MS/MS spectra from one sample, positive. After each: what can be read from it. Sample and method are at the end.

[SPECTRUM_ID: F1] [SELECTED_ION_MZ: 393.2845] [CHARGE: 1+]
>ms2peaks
52.010 | 9; 57.071 | 25 (C4H9+); 69.902 | 11
134.015 | 10; 376.259 | 100 (C21H34N3O3+ (loss of NH3))
ID: Ion formula probably C21H37N4O3+. RT = 2.9 min

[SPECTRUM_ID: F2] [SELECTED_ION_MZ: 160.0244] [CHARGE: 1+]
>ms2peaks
55.055 | 6 (C4H7+); 56.050 | 57 (C3H6N+); 64.092 | 4
67.055 | 9 (C5H7+ (loss of CH3NS2)); 69.901 | 6; 84.081 | 100 (C5H10N+ (loss of CS2))
134.009 | 4 (C4H8NS2+ (loss of C2H2)); 160.025 | 84 (C6H10NS2+ precursor)
ID: Level 4: C6H10NS2+. RT = 3.0 min

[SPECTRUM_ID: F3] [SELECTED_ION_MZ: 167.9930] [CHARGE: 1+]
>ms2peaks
61.893 | 2; 65.039 | 6 (C5H5+); 69.899 | 2
80.050 | 2; 91.955 | 2; 92.050 | 4 (C6H6N+ (loss of CS2))
95.941 | 2; 109.011 | 6 (C6H5S+ (loss of CHNS)); 110.019 | 2 (C6H6S+•)
124.022 | 5 (C6H6NS+ (loss of CS)); 134.014 | 2; 135.014 | 15 (C7H5NS+•)
136.022 | 5 (C7H6NS+ (loss of S)); 167.993 | 100 (C7H6NS2+ precursor)
ID: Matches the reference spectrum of 2-Mercaptobenzothiazole. Formula C7H5NS2, ion [M+H]+, structure S=c1[nH]c2ccccc2s1. Stereochemistry is not determined. Compound class: Benzothiazoles. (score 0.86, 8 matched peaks). RT = 3.6 min

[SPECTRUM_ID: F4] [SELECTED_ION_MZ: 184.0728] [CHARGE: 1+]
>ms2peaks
60.082 | 13 (C3H10N+); 61.894 | 8; 64.090 | 6
69.898 | 12; 71.074 | 18; 86.097 | 62 (C5H12N+ (loss of H3PO4))
98.984 | 21 (H4O4P+ (loss of C5H11N)); 125.000 | 20 (C2H6O4P+ (loss of C3H9N)); 134.001 | 6
184.073 | 100 (C5H15NO4P+ precursor)
ID: Ion formula C5H15NO4P+; adduct and structure open. RT = 13.6 min

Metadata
MS platform: Thermo Q Exactive Orbitrap
Run type: standard
Material: internal standard mix
Sample: sample source: Internal Std; chromatography: HILIC; SeQuant ZIC-pHILIC (150 x 2.1mm, 5um)
Title: Exogenous L-serine supply protects against retinopathy of prematurity in a murine model
